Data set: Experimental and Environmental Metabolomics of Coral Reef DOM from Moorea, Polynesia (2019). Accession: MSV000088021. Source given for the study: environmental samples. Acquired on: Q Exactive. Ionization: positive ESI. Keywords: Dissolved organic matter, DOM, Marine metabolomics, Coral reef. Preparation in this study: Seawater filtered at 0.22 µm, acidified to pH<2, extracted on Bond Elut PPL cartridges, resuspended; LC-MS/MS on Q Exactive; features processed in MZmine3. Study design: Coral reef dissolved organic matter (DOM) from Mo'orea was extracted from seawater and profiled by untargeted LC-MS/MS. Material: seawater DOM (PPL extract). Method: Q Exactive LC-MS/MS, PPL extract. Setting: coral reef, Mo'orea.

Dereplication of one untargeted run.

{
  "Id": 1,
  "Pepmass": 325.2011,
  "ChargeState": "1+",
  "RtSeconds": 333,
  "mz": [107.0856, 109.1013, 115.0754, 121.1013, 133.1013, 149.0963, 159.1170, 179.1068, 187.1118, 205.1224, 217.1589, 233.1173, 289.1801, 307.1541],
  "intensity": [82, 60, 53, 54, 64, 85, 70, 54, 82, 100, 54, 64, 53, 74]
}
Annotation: Ion formula C18H29O5+; adduct and structure open. Estimated probability 1.00.
Fragment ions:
- 289.1801 C18H25O3+ loss of 2 H2O
- 217.1589 C15H21O+
- 205.1224 C13H17O2+
- 179.1068 C11H15O2+
- 159.1170 C12H15+
- 149.0963 C10H13O+
- 133.1013 C10H13+
- 115.0754 C6H11O2+
- 109.1013 C8H13+
- 107.0856 C8H11+

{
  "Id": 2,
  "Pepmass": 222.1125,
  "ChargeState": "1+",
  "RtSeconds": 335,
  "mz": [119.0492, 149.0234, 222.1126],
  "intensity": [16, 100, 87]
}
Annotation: Ion formula C12H16NO3+; adduct and structure open. Estimated probability 1.00.
Fragment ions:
- 222.1126 precursor
- 149.0234 C8H5O3+ loss of C4H11N
- 119.0492 C8H7O+

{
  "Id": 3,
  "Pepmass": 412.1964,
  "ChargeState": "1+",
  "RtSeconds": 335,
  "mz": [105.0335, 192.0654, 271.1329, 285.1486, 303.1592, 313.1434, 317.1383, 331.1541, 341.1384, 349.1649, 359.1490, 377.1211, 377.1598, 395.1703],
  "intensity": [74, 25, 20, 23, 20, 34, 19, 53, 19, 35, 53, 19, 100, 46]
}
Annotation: Ion formula C20H30NO8+; adduct and structure open. Estimated probability 1.00.
Fragment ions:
- 395.1703 C20H27O8+ loss of NH3
- 377.1598 C20H25O7+ loss of H2O + NH3
- 359.1490 C20H23O6+ loss of 2 H2O + NH3
- 349.1649 C19H25O6+ loss of CH5NO2
- 341.1384 C20H21O5+ loss of H9NO3
- 331.1541 C19H23O5+ loss of CH7NO3
- 317.1383 C18H21O5+ loss of C2H9NO3
- 313.1434 C19H21O4+ loss of CH9NO4
- 303.1592 C18H23O4+
- 285.1486 C18H21O3+
- 271.1329 C17H19O3+
- 192.0654 C10H10NO3+
- 105.0335 C7H5O+

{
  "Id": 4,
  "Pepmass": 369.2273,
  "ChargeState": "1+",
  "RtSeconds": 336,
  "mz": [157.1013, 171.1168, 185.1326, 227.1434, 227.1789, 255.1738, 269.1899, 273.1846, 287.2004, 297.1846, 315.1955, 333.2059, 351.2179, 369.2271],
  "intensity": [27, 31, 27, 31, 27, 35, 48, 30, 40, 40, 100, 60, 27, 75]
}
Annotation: Ion formula C20H33O6+; adduct and structure open. Estimated probability 0.99.
Fragment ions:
- 369.2271 precursor
- 333.2059 C20H29O4+ loss of 2 H2O
- 315.1955 C20H27O3+ loss of 3 H2O
- 297.1846 C20H25O2+ loss of H8O4
- 287.2004 C19H27O2+ loss of CH6O4
- 273.1846 C18H25O2+ loss of C2H8O4
- 269.1899 C19H25O+
- 255.1738 C18H23O+
- 227.1789 C17H23+
- 185.1326 C14H17+
- 171.1168 C13H15+
- 157.1013 C12H13+

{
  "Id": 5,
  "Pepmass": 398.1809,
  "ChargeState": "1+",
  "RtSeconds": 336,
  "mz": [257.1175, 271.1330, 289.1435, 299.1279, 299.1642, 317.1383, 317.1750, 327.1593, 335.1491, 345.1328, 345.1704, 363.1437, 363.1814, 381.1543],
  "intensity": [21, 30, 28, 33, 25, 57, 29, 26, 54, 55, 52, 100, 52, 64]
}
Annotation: Likely formula C19H24O8 ([M+NH4]+, ion C19H28NO8+). Estimated probability 0.97.
Fragment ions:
- 381.1543 C19H25O8+ loss of NH3
- 363.1437 C19H23O7+ loss of H2O + NH3
- 345.1328 C19H21O6+ loss of 2 H2O + NH3
- 335.1491 C18H23O6+ loss of CH5NO2
- 317.1383 C18H21O5+ loss of CH7NO3
- 299.1279 C18H19O4+ loss of CH9NO4
- 289.1435 C17H21O4+
- 271.1330 C17H19O3+
- 257.1175 C16H17O3+

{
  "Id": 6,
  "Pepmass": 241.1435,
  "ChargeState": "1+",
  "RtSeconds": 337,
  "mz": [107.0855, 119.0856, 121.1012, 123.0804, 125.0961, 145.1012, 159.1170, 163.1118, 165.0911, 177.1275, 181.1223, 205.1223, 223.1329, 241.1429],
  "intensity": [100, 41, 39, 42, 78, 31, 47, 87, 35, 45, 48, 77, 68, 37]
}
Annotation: Ion formula C13H21O4+; adduct and structure open. Estimated probability 1.00.
Fragment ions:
- 241.1429 precursor
- 223.1329 C13H19O3+ loss of H2O
- 205.1223 C13H17O2+ loss of 2 H2O
- 181.1223 C11H17O2+ loss of C2H4O2
- 177.1275 C12H17O+ loss of CH2O2 + H2O
- 165.0911 C10H13O2+ loss of C3H8O2
- 163.1118 C11H15O+ loss of C2H6O3
- 159.1170 C12H15+ loss of CH6O4
- 145.1012 C11H13+ loss of C2H8O4
- 125.0961 C8H13O+
- 123.0804 C8H11O+
- 119.0856 C9H11+
- 107.0855 C8H11+

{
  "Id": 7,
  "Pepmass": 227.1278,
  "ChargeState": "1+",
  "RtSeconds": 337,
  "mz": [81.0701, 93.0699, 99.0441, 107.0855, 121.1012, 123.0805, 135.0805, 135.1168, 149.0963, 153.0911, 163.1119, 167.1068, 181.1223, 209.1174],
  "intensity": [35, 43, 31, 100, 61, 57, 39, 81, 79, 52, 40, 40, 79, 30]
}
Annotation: Likely formula C12H18O4 ([M+H]+, ion C12H19O4+). Estimated probability 0.81.
Fragment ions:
- 209.1174 C12H17O3+ loss of H2O
- 181.1223 C11H17O2+ loss of CH2O2
- 167.1068 C10H15O2+ loss of C2H4O2
- 163.1119 C11H15O+ loss of CH2O2 + H2O
- 153.0911 C9H13O2+ loss of C3H6O2
- 149.0963 C10H13O+ loss of C2H6O3
- 135.1168 C10H15+ loss of C2H4O4
- 135.0805 C9H11O+ loss of C3H8O3
- 123.0805 C8H11O+
- 107.0855 C8H11+
- 99.0441 C5H7O2+
- 93.0699 C7H9+
- 81.0701 C6H9+

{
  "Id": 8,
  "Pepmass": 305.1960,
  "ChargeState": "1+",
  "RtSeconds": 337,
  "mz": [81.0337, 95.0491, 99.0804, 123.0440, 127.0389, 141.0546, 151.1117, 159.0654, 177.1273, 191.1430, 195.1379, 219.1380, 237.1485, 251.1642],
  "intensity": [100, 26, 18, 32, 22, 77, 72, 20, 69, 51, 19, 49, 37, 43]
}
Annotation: Likely formula C15H28O6 ([M+H]+, ion C15H29O6+). Estimated probability 0.95.
Fragment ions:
- 251.1642 C15H23O3+ loss of 3 H2O
- 237.1485 C14H21O3+ loss of CH8O3
- 219.1380 C14H19O2+ loss of CH10O4
- 195.1379 C12H19O2+
- 191.1430 C13H19O+
- 177.1273 C12H17O+
- 159.0654 C7H11O4+
- 151.1117 C10H15O+
- 141.0546 C7H9O3+
- 127.0389 C6H7O3+
- 123.0440 C7H7O2+
- 99.0804 C6H11O+
- 95.0491 C6H7O+
- 81.0337 C5H5O+

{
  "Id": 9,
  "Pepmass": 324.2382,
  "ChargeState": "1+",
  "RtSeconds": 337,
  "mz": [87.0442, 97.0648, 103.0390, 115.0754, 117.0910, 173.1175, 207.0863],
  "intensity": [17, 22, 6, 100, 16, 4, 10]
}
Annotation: Likely formula C15H30O6 ([M+NH4]+, ion C15H34NO6+). Estimated probability 0.97.
Fragment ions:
- 173.1175 C9H17O3+
- 117.0910 C6H13O2+
- 115.0754 C6H11O2+
- 103.0390 C4H7O3+
- 97.0648 C6H9O+
- 87.0442 C4H7O2+

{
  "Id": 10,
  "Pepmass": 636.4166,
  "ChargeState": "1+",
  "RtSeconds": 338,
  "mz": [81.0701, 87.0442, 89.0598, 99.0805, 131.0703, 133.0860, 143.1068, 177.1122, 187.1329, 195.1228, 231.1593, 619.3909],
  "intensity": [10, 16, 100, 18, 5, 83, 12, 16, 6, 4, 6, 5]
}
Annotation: Likely formula C28H58O14 ([M+NH4]+, ion C28H62NO14+). Estimated probability 0.99.
Fragment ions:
- 619.3909 C28H59O14+ loss of NH3
- 231.1593 C12H23O4+
- 195.1228 C8H19O5+
- 187.1329 C10H19O3+
- 177.1122 C8H17O4+
- 143.1068 C8H15O2+
- 133.0860 C6H13O3+
- 131.0703 C6H11O3+
- 99.0805 C6H11O+
- 89.0598 C4H9O2+
- 87.0442 C4H7O2+
- 81.0701 C6H9+

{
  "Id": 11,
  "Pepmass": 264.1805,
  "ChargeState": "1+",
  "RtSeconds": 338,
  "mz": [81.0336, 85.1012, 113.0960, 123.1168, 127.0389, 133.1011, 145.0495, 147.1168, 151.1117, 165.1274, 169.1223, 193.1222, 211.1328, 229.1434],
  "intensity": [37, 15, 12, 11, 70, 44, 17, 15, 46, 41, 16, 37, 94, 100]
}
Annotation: Likely formula C12H22O5 ([M+NH4]+, ion C12H26NO5+). Estimated probability 0.99.
Fragment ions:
- 229.1434 C12H21O4+ loss of H2O + NH3
- 211.1328 C12H19O3+ loss of 2 H2O + NH3
- 193.1222 C12H17O2+ loss of H9NO3
- 169.1223 C10H17O2+ loss of C2H9NO3
- 165.1274 C11H17O+ loss of CH9NO4
- 151.1117 C10H15O+
- 147.1168 C11H15+
- 145.0495 C6H9O4+
- 133.1011 C10H13+
- 127.0389 C6H7O3+
- 123.1168 C9H15+
- 113.0960 C7H13O+
- 85.1012 C6H13+
- 81.0336 C5H5O+

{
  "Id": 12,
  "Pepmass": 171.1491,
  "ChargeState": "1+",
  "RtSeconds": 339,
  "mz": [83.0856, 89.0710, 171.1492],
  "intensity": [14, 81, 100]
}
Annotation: Likely formula C9H18N2O ([M+H]+, ion C9H19N2O+). Estimated probability 0.92.
Fragment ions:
- 171.1492 precursor
- 89.0710 C3H9N2O+ loss of C6H10
- 83.0856 C6H11+ loss of C3H8N2O
Candidates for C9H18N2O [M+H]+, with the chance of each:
- 2-amino-N-cyclohexylpropanamide, CC(N)C(=O)NC1CCCCC1 0.08
- 2-(methylamino)-N-(1-methylcyclopentyl)acetamide, CNCC(=O)NC1(C)CCCC1 0.04
- 1-Cyclohexyl-3-ethylurea, CCNC(=O)NC1CCCCC1 0.04
- not listed 0.84
